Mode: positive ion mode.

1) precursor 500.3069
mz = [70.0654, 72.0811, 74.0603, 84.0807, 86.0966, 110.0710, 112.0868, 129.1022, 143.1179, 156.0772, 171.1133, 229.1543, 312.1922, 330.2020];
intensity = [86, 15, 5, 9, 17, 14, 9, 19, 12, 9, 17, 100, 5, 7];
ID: C23H42N5O7+; most likely C23H41N5O7 as [M+H]+. No structure assigned. Class: Polypeptides. It comes off at 2.8 min.
Fragment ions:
330.2020 C15H28N3O5+
312.1922 C15H26N3O4+
229.1543 C11H21N2O3+
171.1133 C8H15N2O2+
156.0772 C6H10N3O2+
143.1179 C7H15N2O+
129.1022 C6H13N2O+
112.0868 C5H10N3+
110.0710 C5H8N3+
86.0966 C5H12N+
84.0807 C5H10N+
74.0603 C3H8NO+
72.0811 C4H10N+
70.0654 C4H8N+

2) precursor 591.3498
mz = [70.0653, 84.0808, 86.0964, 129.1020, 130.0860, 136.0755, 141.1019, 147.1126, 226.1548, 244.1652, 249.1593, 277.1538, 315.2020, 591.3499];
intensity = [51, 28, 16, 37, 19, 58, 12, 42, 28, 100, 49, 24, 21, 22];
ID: Composition C29H47N6O7+; not identified further. Class: Polypeptides. It comes off at 2.8 min.
Fragment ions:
591.3499 precursor
315.2020 C14H27N4O4+
277.1538 C15H21N2O3+
249.1593 C14H21N2O2+
244.1652 C11H22N3O3+
226.1548 C11H20N3O2+
147.1126 C6H15N2O2+
141.1019 C7H13N2O+
136.0755 C8H10NO+
130.0860 C6H12NO2+
129.1020 C6H13N2O+
86.0964 C5H12N+
84.0808 C5H10N+
70.0653 C4H8N+

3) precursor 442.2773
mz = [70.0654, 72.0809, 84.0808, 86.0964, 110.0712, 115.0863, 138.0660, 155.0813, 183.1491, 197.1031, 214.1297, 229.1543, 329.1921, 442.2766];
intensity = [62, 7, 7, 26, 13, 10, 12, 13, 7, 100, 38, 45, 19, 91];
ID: C19H36N7O5+; most likely C19H35N7O5 as [M+H]+. No structure assigned. Class: Polypeptides. It comes off at 2.9 min.
Fragment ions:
442.2766 precursor
329.1921 C13H25N6O4+
229.1543 C11H21N2O3+
214.1297 C8H16N5O2+
197.1031 C8H13N4O2+
183.1491 C10H19N2O+
155.0813 C7H11N2O2+
138.0660 C6H8N3O+
115.0863 C5H11N2O+
110.0712 C5H8N3+
86.0964 C5H12N+
84.0808 C5H10N+
72.0809 C4H10N+
70.0654 C4H8N+

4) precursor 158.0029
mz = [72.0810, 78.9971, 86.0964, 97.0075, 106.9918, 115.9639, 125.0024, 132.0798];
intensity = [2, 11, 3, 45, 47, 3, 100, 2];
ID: Not annotated. It comes off at 2.9 min.

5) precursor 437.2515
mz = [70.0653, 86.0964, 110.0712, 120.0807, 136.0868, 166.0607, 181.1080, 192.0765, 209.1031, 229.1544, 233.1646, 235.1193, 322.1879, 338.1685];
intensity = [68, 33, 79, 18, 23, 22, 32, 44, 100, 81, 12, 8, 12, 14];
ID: C20H33N6O5+; most likely C20H32N6O5 as [M+H]+. No structure assigned. Class: Polypeptides. It comes off at 2.9 min.
Ranked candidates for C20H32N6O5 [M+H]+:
0.07 CC(C)CC(NC(=O)C(Cc1cnc[nH]1)NC(=O)C(C)N)C(=O)N1CCCC1C(=O)O (in silico)
0.05 CCC(C)C(NC(=O)C(Cc1cnc[nH]1)NC(=O)C(C)N)C(=O)N1CCCC1C(=O)O (in silico)
0.88 none of these
Fragment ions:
338.1685 C14H22N6O4+•
322.1879 C15H24N5O3+
235.1193 C11H15N4O2+
233.1646 C14H21N2O+
229.1544 C11H21N2O3+
209.1031 C9H13N4O2+
192.0765 C9H10N3O2+
181.1080 C8H13N4O+
166.0607 C7H8N3O2+
136.0868 C7H10N3+
120.0807 C8H10N+
110.0712 C5H8N3+
86.0964 C5H12N+
70.0653 C4H8N+

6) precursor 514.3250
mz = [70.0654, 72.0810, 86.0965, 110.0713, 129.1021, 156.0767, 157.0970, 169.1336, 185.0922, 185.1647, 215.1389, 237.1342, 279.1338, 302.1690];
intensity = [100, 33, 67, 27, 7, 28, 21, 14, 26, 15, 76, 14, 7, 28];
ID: C24H44N5O7+; most likely C24H43N5O7 as [M+H]+. No structure assigned. Class: Polypeptides. It comes off at 2.9 min.
Fragment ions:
279.1338 C14H19N2O4+
237.1342 C11H17N4O2+
215.1389 C10H19N2O3+
185.1647 C10H21N2O+
185.0922 C8H13N2O3+
169.1336 C9H17N2O+
157.0970 C7H13N2O2+
156.0767 C6H10N3O2+
129.1021 C6H13N2O+
110.0713 C5H8N3+
86.0965 C5H12N+
72.0810 C4H10N+
70.0654 C4H8N+

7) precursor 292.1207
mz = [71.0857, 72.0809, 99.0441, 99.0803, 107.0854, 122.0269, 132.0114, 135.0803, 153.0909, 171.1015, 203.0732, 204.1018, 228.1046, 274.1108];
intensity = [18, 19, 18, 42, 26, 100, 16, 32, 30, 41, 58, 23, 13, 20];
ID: C12H22NO5S+; most likely C12H21NO5S as [M+H]+. No structure assigned. Class: Carboxylic acids and derivatives. It comes off at 2.9 min.
Fragment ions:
274.1108 C12H20NO4S+ (loss of H2O)
228.1046 C11H18NO2S+ (loss of CH2O2 + H2O)
204.1018 C12H14NO2+ (loss of H8O3S)
203.0732 C9H15O3S+ (loss of C3H7NO2)
171.1015 C9H15O3+
153.0909 C9H13O2+
135.0803 C9H11O+
132.0114 C4H6NO2S+
122.0269 C3H8NO2S+
107.0854 C8H11+
99.0803 C6H11O+
99.0441 C5H7O2+
72.0809 C4H10N+
71.0857 C5H11+

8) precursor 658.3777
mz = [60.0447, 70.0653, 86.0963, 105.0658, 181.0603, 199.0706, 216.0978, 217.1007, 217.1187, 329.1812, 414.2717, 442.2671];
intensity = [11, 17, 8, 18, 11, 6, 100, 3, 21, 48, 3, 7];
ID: C29H52N7O10+; most likely C29H51N7O10 as [M+H]+. No structure assigned. Class: Polypeptides. It comes off at 2.9 min.
Fragment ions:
216.0978 C8H14N3O4+
199.0706 C8H11N2O4+
181.0603 C8H9N2O3+
105.0658 C3H9N2O2+
86.0963 C5H12N+
70.0653 C4H8N+
60.0447 C2H6NO+

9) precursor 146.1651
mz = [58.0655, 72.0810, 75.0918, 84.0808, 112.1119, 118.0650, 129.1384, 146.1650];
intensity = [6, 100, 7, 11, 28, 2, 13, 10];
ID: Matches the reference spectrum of spermidine. Formula C7H19N3, ion [M+H]+, structure N(CCCN)CCCCN. Compound class: Organic nitrogen compounds / Organonitrogen compounds. It comes off at 3.0 min.
Fragment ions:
146.1650 precursor
129.1384 C7H17N2+ (loss of NH3)
75.0918 C3H11N2+ (loss of C4H9N)
72.0810 C4H10N+ from *CCCCN
58.0655 C3H8N+ (loss of C4H12N2)

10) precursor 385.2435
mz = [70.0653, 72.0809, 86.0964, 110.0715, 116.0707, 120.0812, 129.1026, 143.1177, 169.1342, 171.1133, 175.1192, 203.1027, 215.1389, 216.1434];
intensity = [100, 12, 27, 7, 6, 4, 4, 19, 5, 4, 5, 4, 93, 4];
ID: C18H33N4O5+; most likely C18H32N4O5 as [M+H]+. No structure assigned. Class: Polypeptides. It comes off at 3.0 min.
Ranked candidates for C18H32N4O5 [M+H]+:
0.13 CCC(C)C(NC(=O)CN)C(=O)N1CCCC1C(=O)NC(C(=O)O)C(C)C (in silico)
0.05 CC(C)CC(NC(=O)CN)C(=O)N1CCCC1C(=O)NC(C(=O)O)C(C)C (in silico)
0.82 none of these
Fragment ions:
215.1389 C10H19N2O3+
203.1027 C8H15N2O4+
175.1192 C6H15N4O2+
171.1133 C8H15N2O2+
169.1342 C9H17N2O+
143.1177 C7H15N2O+
116.0707 C5H10NO2+
110.0715 C5H8N3+
86.0964 C5H12N+
72.0809 C4H10N+
70.0653 C4H8N+

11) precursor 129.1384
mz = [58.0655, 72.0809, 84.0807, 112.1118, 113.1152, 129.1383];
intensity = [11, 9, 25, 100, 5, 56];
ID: C7H17N2+; most likely C7H16N2 as [M+H]+. No structure assigned. Class: Organonitrogen compounds. It comes off at 3.0 min.
Ranked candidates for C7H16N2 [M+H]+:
0.23 3-pyrrolidin-1-ylpropan-1-amine, NCCCN1CCCC1
0.77 none of these
Fragment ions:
129.1383 precursor
112.1118 C7H14N+ (loss of NH3)
84.0807 C5H10N+ (loss of C2H7N)
72.0809 C4H10N+ (loss of C3H7N)
58.0655 C3H8N+ (loss of C4H9N)

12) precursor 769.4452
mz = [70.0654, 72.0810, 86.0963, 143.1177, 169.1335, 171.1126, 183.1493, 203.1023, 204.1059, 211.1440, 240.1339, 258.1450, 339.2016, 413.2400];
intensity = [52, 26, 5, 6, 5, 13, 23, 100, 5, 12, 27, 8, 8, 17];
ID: C35H61N8O11+; most likely C35H60N8O11 as [M+H]+. No structure assigned. Class: Polypeptides. It comes off at 3.0 min.
Fragment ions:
240.1339 C11H18N3O3+
211.1440 C11H19N2O2+
203.1023 C8H15N2O4+
183.1493 C10H19N2O+
171.1126 C8H15N2O2+
169.1335 C9H17N2O+
143.1177 C7H15N2O+
86.0963 C5H12N+
72.0810 C4H10N+
70.0654 C4H8N+

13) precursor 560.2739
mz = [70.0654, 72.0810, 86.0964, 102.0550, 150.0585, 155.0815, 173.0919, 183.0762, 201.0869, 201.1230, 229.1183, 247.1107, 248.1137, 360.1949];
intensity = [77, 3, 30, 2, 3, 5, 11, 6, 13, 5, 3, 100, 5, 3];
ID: Composition C24H42N5O8S+; not identified further. Class: Polypeptides. It comes off at 3.0 min.
Fragment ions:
201.1230 C9H17N2O3+
201.0869 C8H13N2O4+
183.0762 C8H11N2O3+
173.0919 C7H13N2O3+
155.0815 C7H11N2O2+
86.0964 C5H12N+
70.0654 C4H8N+

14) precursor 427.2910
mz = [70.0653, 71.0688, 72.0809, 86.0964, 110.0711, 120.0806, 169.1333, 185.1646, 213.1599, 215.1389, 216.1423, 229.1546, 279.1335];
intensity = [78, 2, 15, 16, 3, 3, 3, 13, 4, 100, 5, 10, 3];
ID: C21H39N4O5+; most likely C21H38N4O5 as [M+H]+. No structure assigned. Class: Polypeptides. It comes off at 3.0 min.
Ranked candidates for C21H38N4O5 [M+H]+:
0.15 CC(C)CC(NC(=O)C(N)C(C)C)C(=O)N1CCCC1C(=O)NC(C(=O)O)C(C)C
0.07 CCC(C)C(NC(=O)C(N)C(C)C)C(=O)N1CCCC1C(=O)NC(C(=O)O)C(C)C (in silico)
0.78 none of these
Fragment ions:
229.1546 C11H21N2O3+
215.1389 C10H19N2O3+
213.1599 C11H21N2O2+
185.1646 C10H21N2O+
86.0964 C5H12N+
72.0809 C4H10N+
70.0653 C4H8N+

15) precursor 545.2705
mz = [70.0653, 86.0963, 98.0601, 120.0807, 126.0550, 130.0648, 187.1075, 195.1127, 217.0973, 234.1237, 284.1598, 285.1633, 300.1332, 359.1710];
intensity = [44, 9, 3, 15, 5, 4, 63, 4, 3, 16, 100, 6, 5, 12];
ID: C26H37N6O7+; most likely C26H36N6O7 as [M+H]+. No structure assigned. It comes off at 3.0 min.
Ranked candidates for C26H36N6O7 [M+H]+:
0.22 CC(NC(=O)C1CCCN1C(=O)C1CCCN1C(=O)C(Cc1ccccc1)NC(=O)C(N)CC(N)=O)C(=O)O (in silico)
0.78 none of these
Fragment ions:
359.1710 C18H23N4O4+
300.1332 C16H18N3O3+
284.1598 C13H22N3O4+
234.1237 C12H16N3O2+
195.1127 C10H15N2O2+
187.1075 C8H15N2O3+
130.0648 C9H8N+
126.0550 C6H8NO2+
120.0807 C8H10N+
86.0963 C5H12N+
70.0653 C4H8N+

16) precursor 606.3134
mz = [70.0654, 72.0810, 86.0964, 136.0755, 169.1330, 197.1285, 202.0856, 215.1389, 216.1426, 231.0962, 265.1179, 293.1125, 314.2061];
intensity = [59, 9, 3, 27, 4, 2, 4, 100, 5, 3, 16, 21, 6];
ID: Composition C29H44N5O9+; not identified further. Class: Polypeptides. It comes off at 3.1 min.
Fragment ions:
314.2061 C15H28N3O4+
293.1125 C14H17N2O5+
265.1179 C13H17N2O4+
215.1389 C10H19N2O3+
202.0856 C12H12NO2+
169.1330 C9H17N2O+
136.0755 C8H10NO+
72.0810 C4H10N+
70.0654 C4H8N+

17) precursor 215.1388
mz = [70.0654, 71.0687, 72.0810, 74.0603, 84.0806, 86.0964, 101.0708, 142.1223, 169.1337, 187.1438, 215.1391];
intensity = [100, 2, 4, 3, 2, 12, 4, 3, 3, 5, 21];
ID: Level 3: C10H18N2O3 | [M+H]+ | H-Pro-Val-OH or isomer | CC(C)C(NC(=O)C1CCCN1)C(=O)O. (Organic acids and derivatives > Carboxylic acids and derivatives) May be an in-source fragment of scan 14. It comes off at 3.1 min.
Fragment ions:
215.1391 precursor
187.1438 C9H19N2O2+ (loss of CO)
169.1337 C9H17N2O+ (loss of CH2O2)
86.0964 C5H12N+
84.0806 C5H10N+
74.0603 C3H8NO+
72.0810 C4H10N+
70.0654 C4H8N+

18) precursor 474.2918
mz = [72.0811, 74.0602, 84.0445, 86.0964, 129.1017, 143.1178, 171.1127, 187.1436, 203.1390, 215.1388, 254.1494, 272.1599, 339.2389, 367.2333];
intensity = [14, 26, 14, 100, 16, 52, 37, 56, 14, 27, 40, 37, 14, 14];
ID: C21H40N5O7+; most likely C21H39N5O7 as [M+H]+. No structure assigned. Class: Carboxylic acids and derivatives. It comes off at 3.1 min.
Fragment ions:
367.2333 C18H31N4O4+
272.1599 C12H22N3O4+
254.1494 C12H20N3O3+
215.1388 C10H19N2O3+
203.1390 C9H19N2O3+
187.1436 C9H19N2O2+
171.1127 C8H15N2O2+
143.1178 C7H15N2O+
129.1017 C6H13N2O+
86.0964 C5H12N+
84.0445 C4H6NO+
74.0602 C3H8NO+
72.0811 C4H10N+

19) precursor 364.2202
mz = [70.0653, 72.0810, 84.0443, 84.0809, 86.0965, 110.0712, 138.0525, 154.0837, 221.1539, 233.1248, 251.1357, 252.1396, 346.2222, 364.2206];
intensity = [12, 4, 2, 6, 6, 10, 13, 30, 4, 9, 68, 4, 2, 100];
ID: C17H31N3NaO4+; most likely C17H31N3O4 as [M+Na]+. No structure assigned. Class: Carboxylic acids and derivatives. It comes off at 3.1 min.
Ranked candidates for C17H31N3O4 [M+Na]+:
0.13 diprotin A, CCC(C)C(N)C(=O)N1CCCC1C(=O)NC(C(=O)O)C(C)CC
0.87 none of these
Fragment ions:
364.2206 precursor
251.1357 C11H20N2NaO3+
221.1539 C14H21O2+
154.0837 C6H13NNaO2+
138.0525 C5H9NNaO2+
110.0712 C5H8N3+
86.0965 C5H12N+
84.0809 C5H10N+
72.0810 C4H10N+
70.0653 C4H8N+

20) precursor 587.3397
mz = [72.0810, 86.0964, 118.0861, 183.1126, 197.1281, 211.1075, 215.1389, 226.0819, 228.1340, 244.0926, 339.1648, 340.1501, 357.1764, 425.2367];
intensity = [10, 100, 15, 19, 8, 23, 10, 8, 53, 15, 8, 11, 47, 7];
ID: C26H47N6O9+; most likely C26H46N6O9 as [M+H]+. No structure assigned. Class: Polypeptides. It comes off at 3.1 min.
Fragment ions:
357.1764 C15H25N4O6+
340.1501 C15H22N3O6+
244.0926 C9H14N3O5+
228.1340 C10H18N3O3+
226.0819 C9H12N3O4+
215.1389 C10H19N2O3+
211.1075 C10H15N2O3+
197.1281 C10H17N2O2+
183.1126 C9H15N2O2+
118.0861 C5H12NO2+
86.0964 C5H12N+
72.0810 C4H10N+

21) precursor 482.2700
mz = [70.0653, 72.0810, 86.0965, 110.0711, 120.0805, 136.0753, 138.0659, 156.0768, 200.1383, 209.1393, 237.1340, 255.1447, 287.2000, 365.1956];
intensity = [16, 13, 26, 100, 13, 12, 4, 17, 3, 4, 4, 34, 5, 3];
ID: C21H36N7O6+; most likely C21H35N7O6 as [M+H]+. No structure assigned. Class: Polypeptides. It comes off at 3.1 min.
Ranked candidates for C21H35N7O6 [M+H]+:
0.07 CCC(C)C(NC(=O)C(N)CC(N)=O)C(=O)NC(Cc1cnc[nH]1)C(=O)NC(C(=O)O)C(C)C (in silico)
0.06 CC(C)CC(NC(=O)C(N)CC(N)=O)C(=O)NC(Cc1cnc[nH]1)C(=O)NC(C(=O)O)C(C)C (in silico)
0.87 none of these
Fragment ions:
255.1447 C11H19N4O3+
209.1393 C10H17N4O+
156.0768 C6H10N3O2+
136.0753 C8H10NO+
120.0805 C8H10N+
110.0711 C5H8N3+
86.0965 C5H12N+
72.0810 C4H10N+
70.0653 C4H8N+

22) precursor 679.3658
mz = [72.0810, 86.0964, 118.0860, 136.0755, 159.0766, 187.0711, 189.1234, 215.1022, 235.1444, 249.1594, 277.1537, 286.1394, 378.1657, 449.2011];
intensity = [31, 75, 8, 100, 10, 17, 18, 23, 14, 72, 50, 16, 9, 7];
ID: C32H51N6O10+; most likely C32H50N6O10 as [M+H]+. No structure assigned. Class: Polypeptides. It comes off at 3.1 min.
Fragment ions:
449.2011 C21H29N4O7+
378.1657 C18H24N3O6+
286.1394 C12H20N3O5+
277.1537 C15H21N2O3+
249.1594 C14H21N2O2+
235.1444 C13H19N2O2+
215.1022 C9H15N2O4+
189.1234 C8H17N2O3+
187.0711 C7H11N2O4+
159.0766 C6H11N2O3+
136.0755 C8H10NO+
118.0860 C5H12NO2+
86.0964 C5H12N+
72.0810 C4H10N+

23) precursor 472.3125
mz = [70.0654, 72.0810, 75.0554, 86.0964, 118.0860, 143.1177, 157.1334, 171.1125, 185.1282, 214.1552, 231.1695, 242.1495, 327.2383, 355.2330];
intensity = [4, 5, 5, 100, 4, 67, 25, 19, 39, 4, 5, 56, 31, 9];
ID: C22H42N5O6+; most likely C22H41N5O6 as [M+H]+. No structure assigned. It comes off at 3.1 min.
Fragment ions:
355.2330 C17H31N4O4+
327.2383 C16H31N4O3+
242.1495 C11H20N3O3+
231.1695 C11H23N2O3+
185.1282 C9H17N2O2+
171.1125 C8H15N2O2+
157.1334 C8H17N2O+
143.1177 C7H15N2O+
118.0860 C5H12NO2+
86.0964 C5H12N+
75.0554 C2H7N2O+
72.0810 C4H10N+
70.0654 C4H8N+

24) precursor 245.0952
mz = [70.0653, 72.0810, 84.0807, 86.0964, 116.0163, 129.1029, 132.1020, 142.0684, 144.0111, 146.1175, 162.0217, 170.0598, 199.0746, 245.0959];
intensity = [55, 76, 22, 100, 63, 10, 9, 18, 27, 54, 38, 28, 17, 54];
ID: Best ion formula, uncertain: C10H17N2O3S+. It comes off at 3.2 min.
Ranked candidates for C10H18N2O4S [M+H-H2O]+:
0.12 CCCCC(=O)NC(CS)C(=O)NCC(=O)O (in silico)
0.88 none of these
Fragment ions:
245.0959 precursor
162.0217 C5H8NO3S+ (loss of C5H9N)
146.1175 C7H16NO2+ (loss of C3HNOS)
144.0111 C5H6NO2S+
142.0684 C7H12NS+
132.1020 C6H14NO2+
129.1029 C6H13N2O+
116.0163 C4H6NOS+
86.0964 C5H12N+
84.0807 C5H10N+
72.0810 C4H10N+
70.0653 C4H8N+

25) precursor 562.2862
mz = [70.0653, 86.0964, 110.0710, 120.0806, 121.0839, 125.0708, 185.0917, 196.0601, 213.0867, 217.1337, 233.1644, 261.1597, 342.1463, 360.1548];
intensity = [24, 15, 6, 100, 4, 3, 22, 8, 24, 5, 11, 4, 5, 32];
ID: C27H40N5O8+; most likely C27H39N5O8 as [M+H]+. No structure assigned. Class: Polypeptides. It comes off at 3.2 min.
Fragment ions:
360.1548 C18H22N3O5+
233.1644 C14H21N2O+
217.1337 C13H17N2O+
213.0867 C9H13N2O4+
196.0601 C9H10NO4+
185.0917 C8H13N2O3+
120.0806 C8H10N+
110.0710 C5H8N3+
86.0964 C5H12N+
70.0653 C4H8N+

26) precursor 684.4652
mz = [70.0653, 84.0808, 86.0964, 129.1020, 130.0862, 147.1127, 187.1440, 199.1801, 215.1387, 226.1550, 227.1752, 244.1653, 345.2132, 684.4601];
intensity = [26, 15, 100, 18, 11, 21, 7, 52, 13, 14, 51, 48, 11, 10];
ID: Composition C33H62N7O8+; not identified further. Class: Polypeptides. It comes off at 3.2 min.
Fragment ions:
684.4601 precursor
345.2132 C15H29N4O5+
244.1653 C11H22N3O3+
227.1752 C12H23N2O2+
226.1550 C11H20N3O2+
215.1387 C10H19N2O3+
199.1801 C11H23N2O+
187.1440 C9H19N2O2+
147.1127 C6H15N2O2+
130.0862 C6H12NO2+
129.1020 C6H13N2O+
86.0964 C5H12N+
84.0808 C5H10N+
70.0653 C4H8N+

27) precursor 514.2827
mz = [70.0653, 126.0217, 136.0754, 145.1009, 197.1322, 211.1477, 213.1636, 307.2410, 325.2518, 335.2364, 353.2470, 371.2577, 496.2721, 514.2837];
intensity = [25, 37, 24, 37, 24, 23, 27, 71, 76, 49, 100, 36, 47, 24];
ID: Composition C26H44NO7S+; not identified further. Class: Steroids and steroid derivatives. It comes off at 3.2 min.
Fragment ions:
514.2837 precursor
496.2721 C26H42NO6S+ (loss of H2O)
371.2577 C24H35O3+
353.2470 C24H33O2+
335.2364 C24H31O+
325.2518 C23H33O+
307.2410 C23H31+
213.1636 C16H21+
211.1477 C16H19+
197.1322 C15H17+
145.1009 C11H13+
136.0754 C8H10NO+
126.0217 C2H8NO3S+
70.0653 C4H8N+

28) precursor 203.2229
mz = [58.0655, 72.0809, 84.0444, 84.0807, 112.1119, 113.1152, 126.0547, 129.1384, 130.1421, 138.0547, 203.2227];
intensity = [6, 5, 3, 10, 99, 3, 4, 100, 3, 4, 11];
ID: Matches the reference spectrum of Spermine. Formula C10H26N4, ion [M+H]+, structure NCCCNCCCCNCCCN. (Organic nitrogen compounds > Organonitrogen compounds). It comes off at 3.2 min.
Fragment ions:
203.2227 precursor
129.1384 C7H17N2+ from *CCCCNCCCN
84.0807 C5H10N+
72.0809 C4H10N+
58.0655 C3H8N+

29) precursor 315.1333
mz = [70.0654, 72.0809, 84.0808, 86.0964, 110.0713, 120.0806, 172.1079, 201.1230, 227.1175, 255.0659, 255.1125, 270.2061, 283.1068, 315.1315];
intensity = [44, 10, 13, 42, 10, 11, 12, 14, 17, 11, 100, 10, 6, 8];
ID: C17H19N2O4+; most likely C17H18N2O4 as [M+H]+. No structure assigned. It comes off at 3.2 min.
Ranked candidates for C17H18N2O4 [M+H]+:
0.28 DMCM, CCc1c(C(=O)OC)ncc2[nH]c3cc(OC)c(OC)cc3c12
0.72 none of these
Fragment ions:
315.1315 precursor
283.1068 C16H15N2O3+ (loss of CH4O)
255.1125 C15H15N2O2+ (loss of C2H4O2)
255.0659 C15H11O4+ (loss of C2H8N2)
227.1175 C14H15N2O+ (loss of C3H4O3)
120.0806 C8H10N+
86.0964 C5H12N+
84.0808 C5H10N+
72.0809 C4H10N+
70.0654 C4H8N+

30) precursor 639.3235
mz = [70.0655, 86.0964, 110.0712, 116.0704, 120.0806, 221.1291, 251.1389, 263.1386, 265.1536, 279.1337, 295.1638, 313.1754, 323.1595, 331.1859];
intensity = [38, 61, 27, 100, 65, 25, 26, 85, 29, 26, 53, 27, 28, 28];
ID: C30H47N4O11+; most likely C30H46N4O11 as [M+H]+. No structure assigned. Class: Carboxylic acids and derivatives. It comes off at 3.3 min.
Ranked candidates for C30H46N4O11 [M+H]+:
0.18 CC(C)CC(NC(=O)C(NCC(=O)C(O)C(O)C(O)CO)C(C)O)C(=O)NC(Cc1ccccc1)C(=O)N1CCCC1C(=O)O (in silico)
0.82 none of these
Fragment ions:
331.1859 C15H27N2O6+
323.1595 C16H23N2O5+
313.1754 C15H25N2O5+
295.1638 C15H23N2O4+
279.1337 C14H19N2O4+
265.1536 C14H21N2O3+
263.1386 C14H19N2O3+
251.1389 C13H19N2O3+
221.1291 C12H17N2O2+
120.0806 C8H10N+
116.0704 C5H10NO2+
110.0712 C5H8N3+
86.0964 C5H12N+
70.0655 C4H8N+

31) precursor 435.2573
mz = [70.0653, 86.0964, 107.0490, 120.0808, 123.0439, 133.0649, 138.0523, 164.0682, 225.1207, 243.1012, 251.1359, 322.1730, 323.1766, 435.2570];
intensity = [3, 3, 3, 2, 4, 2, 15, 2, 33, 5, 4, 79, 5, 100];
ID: C20H36N4NaO5+; most likely C20H36N4O5 as [M+Na]+. No structure assigned. Class: Polypeptides. It comes off at 3.3 min.
Fragment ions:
435.2570 precursor
322.1730 C14H25N3NaO4+
251.1359 C11H20N2NaO3+
225.1207 C9H18N2NaO3+
138.0523 C5H9NNaO2+
123.0439 C7H7O2+
107.0490 C7H7O+

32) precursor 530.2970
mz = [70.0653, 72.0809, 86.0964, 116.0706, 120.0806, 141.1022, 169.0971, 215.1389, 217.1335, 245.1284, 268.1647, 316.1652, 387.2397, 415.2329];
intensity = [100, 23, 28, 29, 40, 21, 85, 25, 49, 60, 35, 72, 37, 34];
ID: C27H40N5O6+; most likely C27H39N5O6 as [M+H]+. No structure assigned. Class: Polypeptides. It comes off at 3.3 min.
Ranked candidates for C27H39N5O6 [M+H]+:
0.13 CC(NC(=O)C1CCCN1C(=O)C(N)Cc1ccccc1)C(=O)NC(C(=O)N1CCCC1C(=O)O)C(C)C (in silico)
0.87 none of these
Fragment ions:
415.2329 C22H31N4O4+
387.2397 C21H31N4O3+
316.1652 C17H22N3O3+
268.1647 C13H22N3O3+
245.1284 C14H17N2O2+
217.1335 C13H17N2O+
215.1389 C10H19N2O3+
169.0971 C8H13N2O2+
141.1022 C7H13N2O+
120.0806 C8H10N+
116.0706 C5H10NO2+
86.0964 C5H12N+
72.0809 C4H10N+
70.0653 C4H8N+

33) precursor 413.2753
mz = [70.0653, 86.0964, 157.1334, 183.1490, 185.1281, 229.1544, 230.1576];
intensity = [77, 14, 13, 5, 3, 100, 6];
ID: C20H37N4O5+; most likely C20H36N4O5 as [M+H]+. No structure assigned. Class: Polypeptides. It comes off at 3.3 min.
Fragment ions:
229.1544 C11H21N2O3+
183.1490 C10H19N2O+
157.1334 C8H17N2O+
86.0964 C5H12N+
70.0653 C4H8N+

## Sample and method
Organism or sample type: Mus musculus
Mass spectrometer: Q Exactive
Sleep: sleep deprivation
Strain: C57BL/6N
Treatment: MV
Method: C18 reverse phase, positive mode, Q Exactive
Latitude and longitude as deposited: 42.06 N, 87.67 W
Material: stool
Time: necropsy
Extract: methanol-water (1:1)
Study: ONR Primary - Stool
